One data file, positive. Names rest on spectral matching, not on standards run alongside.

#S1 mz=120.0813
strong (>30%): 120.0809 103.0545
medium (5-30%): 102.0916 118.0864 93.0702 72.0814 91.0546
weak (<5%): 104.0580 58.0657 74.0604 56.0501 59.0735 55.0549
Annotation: The ion is C8H10N+. Possibly formed in the source. (p = 0.92). Retention time: 0.8 min.
Peak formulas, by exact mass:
56.0501 C3H6N+ (loss of C5H4)
91.0546 C7H7+ (loss of CH3N)
93.0702 C7H9+ (loss of HCN)
103.0545 C8H7+ (loss of NH3)
120.0809 C8H10N+ precursor

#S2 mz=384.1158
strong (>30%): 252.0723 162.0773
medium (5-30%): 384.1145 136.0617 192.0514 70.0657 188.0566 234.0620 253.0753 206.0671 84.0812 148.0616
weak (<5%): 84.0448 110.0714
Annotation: [M+H]+ of S-N6-succinyladenosine (C14H17N5O8); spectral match. O=C(O)CC(Nc1ncnc2c1ncn2C1OC(CO)C(O)C1O)C(=O)O Regioisomers cannot be ruled out by MS2. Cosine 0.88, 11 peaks. Retention time: 0.8 min.

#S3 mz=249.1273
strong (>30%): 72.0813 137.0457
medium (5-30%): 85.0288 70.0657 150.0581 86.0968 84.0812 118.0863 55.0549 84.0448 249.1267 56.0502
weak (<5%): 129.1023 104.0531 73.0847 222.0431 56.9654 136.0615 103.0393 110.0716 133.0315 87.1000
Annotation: C10H21N2O3S+; most likely C10H20N2O3S as [M+H]+. No structure assigned. (p = 0.93). Retention time: 0.8 min.
Peak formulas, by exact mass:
55.0549 C4H7+
56.0502 C3H6N+
70.0657 C4H8N+
72.0813 C4H10N+
84.0448 C4H6NO+
84.0812 C5H10N+
85.0288 C4H5O2+
86.0968 C5H12N+
104.0531 C4H10NS+
118.0863 C5H12NO2+
129.1023 C6H13N2O+
150.0581 C5H12NO2S+ (loss of C5H9NO)
249.1267 C10H21N2O3S+ precursor

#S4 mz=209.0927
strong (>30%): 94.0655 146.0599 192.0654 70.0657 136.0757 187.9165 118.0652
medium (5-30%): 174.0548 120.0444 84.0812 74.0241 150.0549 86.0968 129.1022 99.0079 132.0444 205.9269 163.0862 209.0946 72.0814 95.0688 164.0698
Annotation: [M+H]+ of C10H12N2O3. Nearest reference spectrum Kynurenine, Nc1ccccc1C(=O)CC(N)C(=O)O; the fit is partial, so an isomer is as likely. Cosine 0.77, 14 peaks. Retention time: 0.8 min.
Peak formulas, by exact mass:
74.0241 C2H4NO2+
94.0655 C6H8N+
99.0079 C4H3O3+
118.0652 C8H8N+ (loss of C2H5NO3)
120.0444 C7H6NO+ (loss of C3H7NO2)
132.0444 C8H6NO+ (loss of C2H7NO2)
136.0757 C8H10NO+ (loss of C2H3NO2)
146.0599 C9H8NO+ (loss of CH5NO2)
150.0549 C8H8NO2+ (loss of C2H5NO)
163.0862 C9H11N2O+ (loss of CH2O2)
174.0548 C10H8NO2+ (loss of H2O + NH3)
192.0654 C10H10NO3+ (loss of NH3)
209.0946 C10H13N2O3+ precursor

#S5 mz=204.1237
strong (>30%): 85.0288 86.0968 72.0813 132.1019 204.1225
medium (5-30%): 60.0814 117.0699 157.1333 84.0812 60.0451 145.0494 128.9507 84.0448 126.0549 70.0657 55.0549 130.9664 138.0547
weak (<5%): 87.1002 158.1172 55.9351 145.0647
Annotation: The ion is C9H18NO4+. (p = 1.00). Retention time: 0.8 min.
Peak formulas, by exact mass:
55.0549 C4H7+
60.0451 C2H6NO+
60.0814 C3H10N+
70.0657 C4H8N+
72.0813 C4H10N+
84.0448 C4H6NO+
84.0812 C5H10N+
85.0288 C4H5O2+
86.0968 C5H12N+
126.0549 C6H8NO2+ (loss of C3H10O2)
132.1019 C6H14NO2+ (loss of C3H4O2)
138.0547 C7H8NO2+ (loss of C2H10O2)
145.0494 C6H9O4+ (loss of C3H9N)
158.1172 C8H16NO2+ (loss of CH2O2)
204.1225 C9H18NO4+ precursor

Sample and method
Mass spectrometer: Q Exactive Plus
Sample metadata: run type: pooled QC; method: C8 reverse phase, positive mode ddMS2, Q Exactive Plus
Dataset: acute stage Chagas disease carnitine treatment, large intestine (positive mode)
